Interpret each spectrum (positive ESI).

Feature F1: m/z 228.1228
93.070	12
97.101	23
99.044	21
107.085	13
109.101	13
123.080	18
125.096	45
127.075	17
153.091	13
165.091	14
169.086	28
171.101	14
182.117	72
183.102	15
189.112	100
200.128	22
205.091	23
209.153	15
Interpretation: Ion formula C11H18NO4+; adduct and structure open. Retention 2.9 min.
Ranked candidates for C11H19NO5 [M+H-H2O]+: 13% 9-(carboxymethylamino)-9-oxononanoic acid, O=C(O)CCCCCCCC(=O)NCC(=O)O (in silico); 87% not listed
Peak formulas, by exact mass: 93.070: C7H9+; 97.101: C7H13+; 99.044: C5H7O2+; 107.085: C8H11+; 109.101: C8H13+; 123.080: C8H11O+; 125.096: C8H13O+; 127.075: C7H11O2+; 153.091: C9H13O2+ (loss of C2H5NO2); 165.091: C10H13O2+ (loss of CH5NO2); 169.086: C9H13O3+ (loss of C2H5NO); 171.101: C9H15O3+ (loss of C2H3NO); 182.117: C10H16NO2+ (loss of CH2O2); 183.102: C10H15O3+ (loss of CH3NO); 189.112: C9H17O4+ (loss of C2HN); 200.128: C10H18NO3+ (loss of CO)

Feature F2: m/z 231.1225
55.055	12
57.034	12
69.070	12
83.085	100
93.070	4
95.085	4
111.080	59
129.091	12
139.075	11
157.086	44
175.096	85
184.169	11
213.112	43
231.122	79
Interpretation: Ion formula C11H19O5+; adduct and structure open. Retention 2.9 min.
Peak formulas, by exact mass: 55.055: C4H7+; 57.034: C3H5O+; 69.070: C5H9+; 83.085: C6H11+; 93.070: C7H9+; 95.085: C7H11+; 111.080: C7H11O+; 129.091: C7H13O2+; 139.075: C8H11O2+ (loss of C3H8O3); 157.086: C8H13O3+ (loss of C3H6O2); 175.096: C8H15O4+ (loss of C3H4O); 213.112: C11H17O4+ (loss of H2O); 231.122: precursor

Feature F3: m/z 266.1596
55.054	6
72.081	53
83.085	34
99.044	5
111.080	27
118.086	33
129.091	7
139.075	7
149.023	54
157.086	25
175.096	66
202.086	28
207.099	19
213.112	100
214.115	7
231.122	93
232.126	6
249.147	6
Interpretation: Ion formula C11H24NO6+; adduct and structure open. Class: Hydroxy acids and derivatives. Retention 2.9 min.
Peak formulas, by exact mass: 55.054: C4H7+; 83.085: C6H11+; 99.044: C5H7O2+; 111.080: C7H11O+; 129.091: C7H13O2+; 139.075: C8H11O2+; 157.086: C8H13O3+; 175.096: C8H15O4+ (loss of C3H9NO2); 213.112: C11H17O4+ (loss of 2 H2O + NH3); 231.122: C11H19O5+ (loss of H2O + NH3)

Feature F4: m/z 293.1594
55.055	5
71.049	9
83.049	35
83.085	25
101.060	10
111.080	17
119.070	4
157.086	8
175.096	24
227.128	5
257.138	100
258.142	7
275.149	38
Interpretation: C13H25O7+; most likely C13H24O7 as [M+H]+. No structure assigned. Retention 2.9 min.
Peak formulas, by exact mass: 55.055: C4H7+; 71.049: C4H7O+; 83.049: C5H7O+; 83.085: C6H11+; 101.060: C5H9O2+; 111.080: C7H11O+; 119.070: C5H11O3+; 157.086: C8H13O3+; 175.096: C8H15O4+; 227.128: C12H19O4+ (loss of CH6O3); 257.138: C13H21O5+ (loss of 2 H2O); 275.149: C13H23O6+ (loss of H2O)

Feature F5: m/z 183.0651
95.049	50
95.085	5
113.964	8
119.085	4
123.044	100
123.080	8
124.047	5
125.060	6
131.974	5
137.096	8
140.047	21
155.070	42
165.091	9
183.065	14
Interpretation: C9H11O4+; most likely C9H10O4 as [M+H]+. No structure assigned. Retention 2.9 min.
Ranked candidates for C9H10O4 [M+H]+: 29% Syringaldehyde, COc1cc(C=O)cc(OC)c1O; 3% 5-hydroxy-2,4-dimethoxybenzaldehyde, COc1cc(OC)c(C=O)cc1O; 3% 4-hydroxy-2,5-dimethoxybenzaldehyde, COc1cc(C=O)c(OC)cc1O; 65% not listed
Peak formulas, by exact mass: 95.049: C6H7O+ (loss of C3H4O3); 95.085: C7H11+ (loss of C2O4); 123.044: C7H7O2+ (loss of C2H4O2); 125.060: C7H9O2+ (loss of C2H2O2); 140.047: C7H8O3+•; 155.070: C8H11O3+ (loss of CO); 183.065: precursor

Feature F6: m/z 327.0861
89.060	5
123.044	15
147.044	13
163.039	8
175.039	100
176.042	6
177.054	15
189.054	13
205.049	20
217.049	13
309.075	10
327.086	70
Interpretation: Ion formula C18H15O6+; adduct and structure open. Class: Flavonoids. Retention 2.9 min.
Peak formulas, by exact mass: 123.044: C7H7O2+; 147.044: C9H7O2+; 163.039: C9H7O3+; 175.039: C10H7O3+; 177.054: C10H9O3+; 189.054: C11H9O3+; 205.049: C11H9O4+; 217.049: C12H9O4+; 309.075: C18H13O5+ (loss of H2O); 327.086: precursor

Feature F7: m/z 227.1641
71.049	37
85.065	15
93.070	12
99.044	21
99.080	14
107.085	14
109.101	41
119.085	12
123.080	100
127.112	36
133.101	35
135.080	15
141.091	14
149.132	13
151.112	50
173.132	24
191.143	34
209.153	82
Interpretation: Level 3: related to the [M+H]+ ion of 7-methylidene-10-oxo-4-propan-2-ylundec-5-enoic acid, C=C(C=CC(CCC(=O)O)C(C)C)CCC(C)=O, with -C2H2 (-26.0157 Da). That gives C13H22O3 ([M+H]+). The link is tentative. Retention 2.9 min.
Peak formulas, by exact mass: 71.049: C4H7O+; 85.065: C5H9O+; 93.070: C7H9+; 99.044: C5H7O2+; 107.085: C8H11+; 109.101: C8H13+; 119.085: C9H11+; 123.080: C8H11O+; 127.112: C8H15O+; 133.101: C10H13+ (loss of C3H10O3); 141.091: C8H13O2+ (loss of C5H10O); 149.132: C11H17+ (loss of C2H6O3); 151.112: C10H15O+ (loss of C3H8O2); 173.132: C13H17+ (loss of 3 H2O); 191.143: C13H19O+ (loss of 2 H2O); 209.153: C13H21O2+ (loss of H2O)

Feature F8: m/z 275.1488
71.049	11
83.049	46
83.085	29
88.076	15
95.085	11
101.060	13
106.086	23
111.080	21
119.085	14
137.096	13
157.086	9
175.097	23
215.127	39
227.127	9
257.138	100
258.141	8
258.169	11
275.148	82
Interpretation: Best ion formula, uncertain: C13H23O6+. May be an in-source fragment of F4. Retention 2.9 min.
Peak formulas, by exact mass: 71.049: C4H7O+; 83.049: C5H7O+; 83.085: C6H11+; 95.085: C7H11+; 101.060: C5H9O2+; 111.080: C7H11O+; 119.085: C9H11+; 137.096: C9H13O+; 157.086: C8H13O3+; 175.097: C8H15O4+; 215.127: C11H19O4+ (loss of C2H4O2); 227.127: C12H19O4+ (loss of CH4O2); 257.138: C13H21O5+ (loss of H2O); 275.148: precursor

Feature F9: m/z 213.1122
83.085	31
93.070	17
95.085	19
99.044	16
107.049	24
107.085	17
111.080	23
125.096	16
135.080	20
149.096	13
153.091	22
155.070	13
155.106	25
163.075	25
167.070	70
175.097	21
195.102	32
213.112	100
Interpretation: Ion formula C11H17O4+; adduct and structure open. Class: Phenols. Possibly formed in the source. Retention 3.0 min.
Peak formulas, by exact mass: 83.085: C6H11+; 93.070: C7H9+; 95.085: C7H11+; 99.044: C5H7O2+; 107.049: C7H7O+; 107.085: C8H11+; 111.080: C7H11O+; 125.096: C8H13O+ (loss of C3H4O3); 135.080: C9H11O+ (loss of C2H6O3); 149.096: C10H13O+ (loss of CH2O2 + H2O); 153.091: C9H13O2+ (loss of C2H4O2); 155.070: C8H11O3+ (loss of C3H6O); 155.106: C9H15O2+ (loss of C2H2O2); 163.075: C10H11O2+ (loss of CH6O2); 167.070: C9H11O3+ (loss of C2H6O); 175.097: C8H15O4+ (loss of C3H2); 195.102: C11H15O3+ (loss of H2O); 213.112: precursor

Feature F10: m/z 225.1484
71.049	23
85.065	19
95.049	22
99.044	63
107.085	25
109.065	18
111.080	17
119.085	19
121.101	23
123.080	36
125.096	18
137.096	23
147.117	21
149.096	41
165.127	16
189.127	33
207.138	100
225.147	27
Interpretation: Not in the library, but it fragments like 7-methylidene-10-oxo-4-propan-2-ylundec-5-enoic acid (C=C(C=CC(CCC(=O)O)C(C)C)CCC(C)=O) offset by -28.0313 = -C2H4. So [M+H]+ of C13H20O3. The scaffold is a hypothesis. Retention 3.0 min.
Peak formulas, by exact mass: 85.065: C5H9O+; 95.049: C6H7O+; 99.044: C5H7O2+; 107.085: C8H11+; 109.065: C7H9O+; 111.080: C7H11O+; 119.085: C9H11+; 121.101: C9H13+; 123.080: C8H11O+; 137.096: C9H13O+ (loss of C4H8O2); 147.117: C11H15+ (loss of C2H6O3); 149.096: C10H13O+ (loss of C3H8O2); 165.127: C11H17O+ (loss of C2H4O2); 189.127: C13H17O+ (loss of 2 H2O); 207.138: C13H19O2+ (loss of H2O); 225.147: precursor

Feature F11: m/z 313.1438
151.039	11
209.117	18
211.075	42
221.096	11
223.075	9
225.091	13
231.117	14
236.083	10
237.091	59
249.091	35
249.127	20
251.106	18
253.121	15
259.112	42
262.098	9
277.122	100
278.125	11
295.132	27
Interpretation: Ion formula C19H21O4+; adduct and structure open. Retention 3.0 min.
Peak formulas, by exact mass: 151.039: C8H7O3+; 209.117: C12H17O3+; 211.075: C14H11O2+; 221.096: C16H13O+ (loss of C3H8O3); 223.075: C15H11O2+ (loss of C4H10O2); 225.091: C15H13O2+ (loss of C4H8O2); 231.117: C18H15+ (loss of CH6O4); 237.091: C16H13O2+ (loss of C3H8O2); 249.091: C17H13O2+ (loss of C2H8O2); 249.127: C18H17O+ (loss of CH2O2 + H2O); 251.106: C17H15O2+ (loss of C2H6O2); 253.121: C17H17O2+ (loss of C2H4O2); 259.112: C19H15O+ (loss of 3 H2O); 277.122: C19H17O2+ (loss of 2 H2O); 295.132: C19H19O3+ (loss of H2O)

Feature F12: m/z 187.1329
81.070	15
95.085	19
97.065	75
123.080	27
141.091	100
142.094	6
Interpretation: Ion formula C10H19O3+; adduct and structure open. Retention 3.0 min.
Peak formulas, by exact mass: 81.070: C6H9+; 95.085: C7H11+ (loss of C3H8O3); 97.065: C6H9O+ (loss of C4H10O2); 123.080: C8H11O+ (loss of C2H8O2); 141.091: C8H13O2+ (loss of C2H6O)

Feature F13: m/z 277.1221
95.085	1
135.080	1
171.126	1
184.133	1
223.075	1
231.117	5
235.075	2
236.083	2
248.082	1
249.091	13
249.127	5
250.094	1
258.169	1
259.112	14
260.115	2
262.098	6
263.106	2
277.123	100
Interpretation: Ion formula C19H17O2+; adduct and structure open. Retention 3.0 min.
Peak formulas, by exact mass: 95.085: C7H11+; 135.080: C9H11O+; 223.075: C15H11O2+ (loss of C4H6); 231.117: C18H15+ (loss of CH2O2); 235.075: C16H11O2+ (loss of C3H6); 236.083: C16H12O2+•; 249.091: C17H13O2+ (loss of C2H4); 249.127: C18H17O+ (loss of CO); 259.112: C19H15O+ (loss of H2O); 262.098: C18H14O2+•; 263.106: C18H15O2+ (loss of CH2); 277.123: precursor

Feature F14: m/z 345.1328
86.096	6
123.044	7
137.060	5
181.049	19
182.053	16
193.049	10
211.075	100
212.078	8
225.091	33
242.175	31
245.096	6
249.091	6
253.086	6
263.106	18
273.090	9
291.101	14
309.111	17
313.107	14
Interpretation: C19H21O6+; most likely C19H20O6 as [M+H]+. No structure assigned. Retention 3.0 min.
Ranked candidates for C19H20O6 [M+H]+: 13% carpinontriol B, O=C1CCc2ccc(O)c(c2)-c2cc(ccc2O)CC(O)C(O)C1O; 11% Carpinontriol A, O=C1CC(O)C(O)Cc2ccc(O)c(c2)-c2cc(ccc2O)CC1O; 4% O=C1CC(O)Cc2ccc(O)c(c2)-c2cc(ccc2O)CC(O)C1O; 72% not listed
Peak formulas, by exact mass: 123.044: C7H7O2+; 137.060: C8H9O2+; 181.049: C9H9O4+; 193.049: C10H9O4+; 211.075: C14H11O2+; 225.091: C15H13O2+; 245.096: C18H13O+; 249.091: C17H13O2+ (loss of C2H8O4); 253.086: C16H13O3+ (loss of C3H8O3); 263.106: C18H15O2+ (loss of CH6O4); 273.090: C19H13O2+ (loss of H8O4); 291.101: C19H15O3+ (loss of 3 H2O); 309.111: C19H17O4+ (loss of 2 H2O); 313.107: C18H17O5+ (loss of CH4O)

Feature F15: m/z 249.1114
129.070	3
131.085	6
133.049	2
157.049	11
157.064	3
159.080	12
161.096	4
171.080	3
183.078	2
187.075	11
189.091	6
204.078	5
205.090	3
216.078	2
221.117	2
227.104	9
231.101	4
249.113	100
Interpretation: Ion formula C14H17O4+; adduct and structure open. Retention 3.0 min.
Peak formulas, by exact mass: 129.070: C10H9+; 131.085: C10H11+; 133.049: C5H9O4+; 157.049: C7H9O4+ (loss of C7H8); 157.064: C11H9O+ (loss of C3H8O3); 159.080: C11H11O+ (loss of C3H6O3); 161.096: C11H13O+ (loss of C3H4O3); 171.080: C12H11O+ (loss of C2H6O3); 187.075: C12H11O2+ (loss of C2H6O2); 189.091: C12H13O2+ (loss of C2H4O2); 204.078: C12H12O3+•; 216.078: C13H12O3+•; 221.117: C13H17O3+ (loss of CO); 231.101: C14H15O3+ (loss of H2O); 249.113: precursor

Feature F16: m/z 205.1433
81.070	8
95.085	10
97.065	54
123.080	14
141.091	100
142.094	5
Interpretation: C10H21O4+; most likely C10H20O4 as [M+H]+. No structure assigned. Retention 3.0 min.
Peak formulas, by exact mass: 81.070: C6H9+; 95.085: C7H11+; 97.065: C6H9O+; 123.080: C8H11O+ (loss of C2H10O3); 141.091: C8H13O2+ (loss of C2H8O2)

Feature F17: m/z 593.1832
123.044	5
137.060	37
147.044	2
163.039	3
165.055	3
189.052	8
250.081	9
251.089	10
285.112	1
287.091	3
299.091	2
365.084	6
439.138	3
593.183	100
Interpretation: C26H34NaO14+; most likely C26H34O14 as [M+Na]+. No structure assigned. Class: Tannins. Retention 3.0 min.
Ranked candidates for C26H34O14 [M+Na]+: 15% COc1cc(C(=O)OCC2OC(Oc3c(OC)cc(CC(O)CO)cc3OC)C(O)C(O)C2O)cc(OC)c1O (in silico); 85% not listed
Peak formulas, by exact mass: 123.044: C7H7O2+; 137.060: C8H9O2+; 147.044: C9H7O2+; 163.039: C9H7O3+; 165.055: C9H9O3+; 189.052: C9H10NaO3+; 250.081: C11H15NaO5+•; 251.089: C11H16NaO5+; 285.112: C17H17O4+; 287.091: C16H15O5+; 299.091: C17H15O5+; 365.084: C15H18NaO9+; 439.138: C24H23O8+; 593.183: precursor

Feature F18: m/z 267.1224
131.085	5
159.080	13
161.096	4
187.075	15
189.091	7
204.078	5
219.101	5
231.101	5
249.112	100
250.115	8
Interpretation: C14H19O5+; most likely C14H18O5 as [M+H]+. No structure assigned. Retention 3.0 min.
Peak formulas, by exact mass: 131.085: C10H11+; 159.080: C11H11O+; 161.096: C11H13O+; 187.075: C12H11O2+ (loss of C2H8O3); 189.091: C12H13O2+ (loss of C2H6O3); 219.101: C13H15O3+ (loss of CH4O2); 231.101: C14H15O3+ (loss of 2 H2O); 249.112: C14H17O4+ (loss of H2O)

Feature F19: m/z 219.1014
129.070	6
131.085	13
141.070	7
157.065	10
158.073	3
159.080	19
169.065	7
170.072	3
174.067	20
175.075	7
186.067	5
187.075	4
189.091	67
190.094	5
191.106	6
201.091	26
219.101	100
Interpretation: Ion formula C13H15O3+; adduct and structure open. Retention 3.0 min.
Peak formulas, by exact mass: 129.070: C10H9+ (loss of C3H6O3); 131.085: C10H11+ (loss of C3H4O3); 141.070: C11H9+ (loss of C2H6O3); 157.065: C11H9O+ (loss of C2H6O2); 159.080: C11H11O+ (loss of C2H4O2); 169.065: C12H9O+ (loss of CH6O2); 174.067: C11H10O2+•; 175.075: C11H11O2+ (loss of C2H4O); 187.075: C12H11O2+ (loss of CH4O); 189.091: C12H13O2+ (loss of CH2O); 191.106: C12H15O2+ (loss of CO); 201.091: C13H13O2+ (loss of H2O); 219.101: precursor

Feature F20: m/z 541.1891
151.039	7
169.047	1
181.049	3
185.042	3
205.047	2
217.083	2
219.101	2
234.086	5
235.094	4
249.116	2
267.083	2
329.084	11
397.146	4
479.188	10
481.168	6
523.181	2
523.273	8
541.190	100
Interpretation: C23H34NaO13+; most likely C23H34O13 as [M+Na]+. No structure assigned. Class: Saccharolipids. Retention 3.0 min.
Peak formulas, by exact mass: 151.039: C8H7O3+; 169.047: C6H10NaO4+; 181.049: C9H9O4+; 185.042: C6H10NaO5+; 205.047: C9H10NaO4+; 217.083: C11H14NaO3+; 219.101: C13H15O3+; 234.086: C11H15NaO4+•; 235.094: C11H16NaO4+; 267.083: C11H16NaO6+; 329.084: C12H18NaO9+; 397.146: C17H26NaO9+; 479.188: C22H32NaO10+ (loss of CH2O3); 481.168: C21H30NaO11+ (loss of C2H4O2); 541.190: precursor

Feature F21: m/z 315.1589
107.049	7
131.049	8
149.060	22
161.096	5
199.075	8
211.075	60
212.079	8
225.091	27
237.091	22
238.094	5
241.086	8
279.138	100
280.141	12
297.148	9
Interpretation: Ion formula C19H23O4+; adduct and structure open. Retention 3.1 min.
Peak formulas, by exact mass: 107.049: C7H7O+; 131.049: C9H7O+; 149.060: C9H9O2+; 161.096: C11H13O+; 199.075: C13H11O2+; 211.075: C14H11O2+; 225.091: C15H13O2+ (loss of C4H10O2); 237.091: C16H13O2+ (loss of C3H10O2); 241.086: C15H13O3+ (loss of C4H10O); 279.138: C19H19O2+ (loss of 2 H2O); 297.148: C19H21O3+ (loss of H2O)

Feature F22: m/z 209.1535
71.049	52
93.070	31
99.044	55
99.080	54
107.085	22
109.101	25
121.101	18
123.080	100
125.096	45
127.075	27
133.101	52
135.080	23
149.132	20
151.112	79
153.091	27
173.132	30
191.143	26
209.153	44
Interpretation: Ion formula C13H21O2+; adduct and structure open. Retention 3.1 min.
Peak formulas, by exact mass: 71.049: C4H7O+; 93.070: C7H9+; 99.044: C5H7O2+; 99.080: C6H11O+; 107.085: C8H11+; 109.101: C8H13+; 121.101: C9H13+ (loss of C4H8O2); 123.080: C8H11O+ (loss of C5H10O); 125.096: C8H13O+ (loss of C5H8O); 127.075: C7H11O2+ (loss of C6H10); 133.101: C10H13+ (loss of C3H8O2); 135.080: C9H11O+ (loss of C4H10O); 149.132: C11H17+ (loss of C2H4O2); 151.112: C10H15O+ (loss of C3H6O); 153.091: C9H13O2+ (loss of C4H8); 173.132: C13H17+ (loss of 2 H2O); 191.143: C13H19O+ (loss of H2O); 209.153: precursor

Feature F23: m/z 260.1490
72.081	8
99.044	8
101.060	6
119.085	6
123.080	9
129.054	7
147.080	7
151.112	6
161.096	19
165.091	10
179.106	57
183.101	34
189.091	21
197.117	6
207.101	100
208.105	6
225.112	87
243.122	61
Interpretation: Ion formula C12H22NO5+; adduct and structure open. Retention 3.1 min.
Peak formulas, by exact mass: 99.044: C5H7O2+; 101.060: C5H9O2+; 119.085: C9H11+; 123.080: C8H11O+; 129.054: C6H9O3+; 147.080: C10H11O+; 151.112: C10H15O+; 161.096: C11H13O+ (loss of CH9NO4); 165.091: C10H13O2+ (loss of C2H9NO3); 179.106: C11H15O2+ (loss of CH7NO3); 183.101: C10H15O3+ (loss of C2H7NO2); 189.091: C12H13O2+ (loss of H9NO3); 197.117: C11H17O3+ (loss of CH5NO2); 207.101: C12H15O3+ (loss of 2 H2O + NH3); 225.112: C12H17O4+ (loss of H2O + NH3); 243.122: C12H19O5+ (loss of NH3)

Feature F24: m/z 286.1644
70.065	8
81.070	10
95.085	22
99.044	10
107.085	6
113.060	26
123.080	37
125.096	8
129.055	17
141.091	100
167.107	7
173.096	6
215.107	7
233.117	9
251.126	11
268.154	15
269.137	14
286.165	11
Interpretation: Ion formula C14H24NO5+; adduct and structure open. Retention 3.1 min.
Peak formulas, by exact mass: 81.070: C6H9+; 95.085: C7H11+; 99.044: C5H7O2+; 107.085: C8H11+; 113.060: C6H9O2+; 123.080: C8H11O+; 125.096: C8H13O+; 129.055: C6H9O3+; 141.091: C8H13O2+; 167.107: C10H15O2+; 173.096: C12H13O+; 215.107: C14H15O2+ (loss of H9NO3); 233.117: C14H17O3+ (loss of 2 H2O + NH3); 268.154: C14H22NO4+ (loss of H2O); 269.137: C14H21O5+ (loss of NH3); 286.165: precursor

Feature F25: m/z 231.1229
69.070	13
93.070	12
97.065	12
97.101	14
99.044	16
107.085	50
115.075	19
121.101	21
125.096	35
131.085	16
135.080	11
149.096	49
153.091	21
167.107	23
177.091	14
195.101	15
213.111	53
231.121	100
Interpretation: Unassigned. Retention 3.1 min.

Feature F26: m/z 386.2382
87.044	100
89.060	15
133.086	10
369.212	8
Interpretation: C16H36NO9+; most likely C16H32O9 as [M+NH4]+. No structure assigned. Retention 3.1 min.
Ranked candidates for C16H32O9 [M+NH4]+: 7% CC(=O)OCCOCCOCCOCCOCCOCCOCCO (in silico); 3% COC(=O)CCOCCOCCOCCOCCOCCOCCO; 90% not listed
Peak formulas, by exact mass: 87.044: C4H7O2+; 89.060: C4H9O2+; 133.086: C6H13O3+; 369.212: C16H33O9+ (loss of NH3)

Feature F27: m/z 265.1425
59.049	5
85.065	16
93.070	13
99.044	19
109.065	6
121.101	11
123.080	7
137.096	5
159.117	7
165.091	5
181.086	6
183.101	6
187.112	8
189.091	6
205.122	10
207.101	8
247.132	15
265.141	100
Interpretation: Not annotated. Retention 3.1 min.

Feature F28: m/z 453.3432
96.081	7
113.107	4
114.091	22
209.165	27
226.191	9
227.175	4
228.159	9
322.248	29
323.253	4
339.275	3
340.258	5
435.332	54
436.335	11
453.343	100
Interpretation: Ion formula C24H45N4O4+; adduct and structure open. Class: Lactams. Retention 3.1 min.
Peak formulas, by exact mass: 96.081: C6H10N+; 113.107: C6H13N2+; 114.091: C6H12NO+; 209.165: C12H21N2O+; 226.191: C12H24N3O+; 227.175: C12H23N2O2+; 228.159: C12H22NO3+; 322.248: C18H32N3O2+; 339.275: C18H35N4O2+; 435.332: C24H43N4O3+ (loss of H2O); 453.343: precursor

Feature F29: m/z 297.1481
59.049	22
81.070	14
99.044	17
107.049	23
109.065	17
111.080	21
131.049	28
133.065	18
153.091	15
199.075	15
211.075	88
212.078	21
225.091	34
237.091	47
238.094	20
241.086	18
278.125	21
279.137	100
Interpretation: Ion formula C19H21O3+; adduct and structure open. Retention 3.1 min.
Peak formulas, by exact mass: 59.049: C3H7O+; 81.070: C6H9+; 99.044: C5H7O2+; 107.049: C7H7O+; 109.065: C7H9O+; 111.080: C7H11O+; 131.049: C9H7O+; 133.065: C9H9O+; 153.091: C9H13O2+; 199.075: C13H11O2+ (loss of C6H10O); 211.075: C14H11O2+ (loss of C5H10O); 225.091: C15H13O2+ (loss of C4H8O); 237.091: C16H13O2+ (loss of C3H8O); 241.086: C15H13O3+ (loss of C4H8); 279.137: C19H19O2+ (loss of H2O)

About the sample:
Source given for the study: built environment
Instrument: Q Exactive
Material: metal surface swab
Extract: 50% ethanol
Surface location: stair_handrail
Method: C18 positive ESI Q Exactive Plus
Setting: teaching building
Project: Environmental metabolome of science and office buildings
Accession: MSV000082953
